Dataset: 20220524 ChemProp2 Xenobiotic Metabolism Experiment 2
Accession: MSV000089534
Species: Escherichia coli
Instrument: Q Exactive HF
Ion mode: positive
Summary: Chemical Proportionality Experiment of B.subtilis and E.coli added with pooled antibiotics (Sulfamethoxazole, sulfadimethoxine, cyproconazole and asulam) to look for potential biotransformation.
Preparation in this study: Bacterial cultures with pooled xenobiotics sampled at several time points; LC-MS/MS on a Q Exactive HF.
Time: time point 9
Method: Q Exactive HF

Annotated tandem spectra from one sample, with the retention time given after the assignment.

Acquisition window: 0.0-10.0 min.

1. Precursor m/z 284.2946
55.055 (I=219) C4H7+ / 56.050 (I=43) C3H6N+ / 57.071 (I=173) C4H9+ / 67.055 (I=40) C5H7+ / 69.070 (I=241) C5H9+ / 70.066 (I=235) C4H8N+ / 71.086 (I=99) C5H11+ / 81.070 (I=44) C6H9+ / 83.086 (I=185) C6H11+ / 84.081 (I=256) C5H10N+ / 85.102 (I=48) C6H13+ (C12H25NO lost) / 95.086 (I=42) C7H11+ (C11H27NO lost) / 97.102 (I=117) C7H13+ (C11H25NO lost) / 98.097 (I=33) C6H12N+ (C12H26O lost) / 109.102 (I=11) C8H13+ (C10H25NO lost) / 111.117 (I=23) C8H15+ (C10H23NO lost) / 266.284 (I=63) C18H36N+ (H2O lost) / 284.295 (I=1000) precursor
Assignment: Ion C18H38NO+, likely [M+H]+ of C18H37NO; structure open. Retention 413 s.
Structure candidates for C18H37NO [M+H]+, most likely first: N-octadecylidenehydroxylamine, CCCCCCCCCCCCCCCCCC=NO (0.18); not listed (0.82)

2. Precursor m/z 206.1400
59.061 (I=474) C2H7N2+ (C8H9N3 lost) / 66.035 (I=64) C4H4N+ (C6H12N4 lost) / 83.061 (I=354) C4H7N2+ (C6H9N3 lost) / 107.061 (I=1000) C6H7N2+ (C4H9N3 lost) / 116.053 (I=24) / 124.087 (I=611) C6H10N3+ (C4H6N2 lost) / 148.087 (I=767) C8H10N3+ (C2H6N2 lost) / 165.114 (I=579) C8H13N4+ (C2H3N lost) / 189.113 (I=50) C10H13N4+ (NH3 lost) / 206.140 (I=56) precursor
Assignment: Ion formula C10H16N5+; adduct and structure open. Retention 484 s.

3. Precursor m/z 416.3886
57.071 (I=219) C4H9+ / 71.086 (I=164) C5H11+ / 83.091 (I=21) / 85.102 (I=66) C6H13+ / 91.055 (I=36) C7H7+ / 104.050 (I=31) / 122.060 (I=107) C7H8NO+ / 133.101 (I=50) C10H13+ / 146.097 (I=134) C10H12N+ / 147.091 (I=31) / 164.107 (I=833) C10H14NO+ / 183.947 (I=21) / 303.336 (I=69) / 338.164 (I=21) / 416.388 (I=1000) precursor
Assignment: Ion C28H50NO+, likely [M+H]+ of C28H49NO; structure open. Retention 468 s.

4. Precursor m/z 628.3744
57.052 (I=30) / 89.060 (I=53) / 107.978 (I=36) / 133.085 (I=55) / 134.060 (I=390) C8H8NO+ / 136.039 (I=753) C7H6NO2+ / 188.211 (I=31) / 224.950 (I=38) / 248.165 (I=48) C15H22NO2+ / 328.844 (I=31) / 352.165 (I=39) / 404.124 (I=795) C22H18N3O5+ / 452.521 (I=34) / 488.898 (I=37) / 516.249 (I=412) C30H34N3O5+ (C8H16 lost) / 539.920 (I=41) / 628.373 (I=1000) precursor
Assignment: C38H49N3O5, seen as [M+H]+. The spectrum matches Bemotrizinol, CCCCC(CC)COc1ccc(-c2nc(-c3ccc(OC)cc3)nc(-c3ccc(OCC(CC)CCCC)cc3O)n2)c(O)c1 (MSI level 2). (Phenol ethers). Retention 476 s.

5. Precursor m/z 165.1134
59.061 (I=68) C2H7N2+ (C6H6N2 lost) / 66.034 (I=63) C4H4N+ (C4H9N3 lost) / 83.061 (I=445) C4H7N2+ (C4H6N2 lost) / 107.061 (I=1000) C6H7N2+ (C2H6N2 lost) / 124.087 (I=553) C6H10N3+ (C2H3N lost) / 148.087 (I=783) C8H10N3+ (NH3 lost) / 165.113 (I=495) precursor
Assignment: Ion formula C8H13N4+; adduct and structure open. Retention 484 s.

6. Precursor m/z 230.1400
82.066 (I=42) C5H8N+ (C7H8N4 lost) / 107.061 (I=37) C6H7N2+ (C6H9N3 lost) / 124.087 (I=105) C6H10N3+ (C6H6N2 lost) / 148.087 (I=167) C8H10N3+ (C4H6N2 lost) / 149.082 (I=31) C7H9N4+ (C5H7N lost) / 172.087 (I=11) C10H10N3+ (C2H6N2 lost) / 189.114 (I=34) C10H13N4+ (C2H3N lost) / 222.812 (I=6) / 230.140 (I=1000) precursor
Assignment: Ion formula C12H16N5+; adduct and structure open. Likely class: Diazines. Retention 484 s.

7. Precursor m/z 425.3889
90.085 (I=33) / 105.070 (I=302) C8H9+ / 131.855 (I=31) / 147.117 (I=26) C11H15+ / 303.326 (I=41) / 321.327 (I=36) C21H41N2+ (C8H8 lost) / 425.388 (I=1000) precursor
Assignment: Ion formula C29H49N2+; adduct and structure open. Likely class: Benzene and substituted derivatives. Retention 467 s.

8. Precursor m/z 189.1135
66.034 (I=147) C4H4N+ (C6H9N3 lost) / 107.061 (I=1000) C6H7N2+ (C4H6N2 lost) / 120.964 (I=23) / 121.972 (I=22) / 148.087 (I=943) C8H10N3+ (C2H3N lost) / 167.055 (I=38) / 168.056 (I=108) / 189.114 (I=760) precursor
Assignment: Ion formula C10H13N4+; adduct and structure open. Possibly formed in the source. Retention 485 s.

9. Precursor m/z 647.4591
57.071 (I=543) C4H9+ / 58.074 (I=41) / 77.926 (I=49) / 133.100 (I=46) C10H13+ / 147.117 (I=319) C11H15+ / 173.990 (I=48) / 235.051 (I=181) C12H12O3P+ / 291.115 (I=254) C16H20O3P+ / 347.175 (I=275) / 441.294 (I=229) / 549.063 (I=51) / 647.457 (I=1000) precursor
Assignment: Ion C42H64O3P+, likely [M+H]+ of C42H63O3P; structure open. Likely class: Benzene and substituted derivatives. Retention 428 s.
Structure candidates for C42H63O3P [M+H]+, most likely first: Irgafos 168, CC(C)(C)c1ccc(OP(Oc2ccc(C(C)(C)C)cc2C(C)(C)C)Oc2ccc(C(C)(C)C)cc2C(C)(C)C)c(C(C)(C)C)c1 (0.30); tris(3,5-ditert-butylphenyl) phosphite, CC(C)(C)c1cc(OP(Oc2cc(C(C)(C)C)cc(C(C)(C)C)c2)Oc2cc(C(C)(C)C)cc(C(C)(C)C)c2)cc(C(C)(C)C)c1 (0.07); not listed (0.63)

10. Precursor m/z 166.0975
56.040 (I=32) / 83.060 (I=45) C4H7N2+ (C4H5NO lost) / 84.045 (I=79) C4H6NO+ (C4H6N2 lost) / 124.087 (I=1000) C6H10N3+ (C2H2O lost) / 125.071 (I=56) C6H9N2O+ (C2H3N lost) / 137.083 (I=228) / 149.121 (I=33) / 166.098 (I=254) precursor
Assignment: Ion C8H12N3O+, likely [M+H]+ of C8H11N3O; structure open. Likely class: Organonitrogen compounds. Retention 420 s.
Structure candidates for C8H11N3O [M+H]+, most likely first: N-(2,5-dimethylpyrimidin-4-yl)acetamide, CC(=O)Nc1nc(C)ncc1C (in silico) (0.08); N-(2,6-dimethylpyrimidin-4-yl)acetamide, CC(=O)Nc1cc(C)nc(C)n1 (in silico) (0.06); N-(4,6-dimethylpyrimidin-2-yl)acetamide, CC(=O)Nc1nc(C)cc(C)n1 (0.06); not listed (0.80)
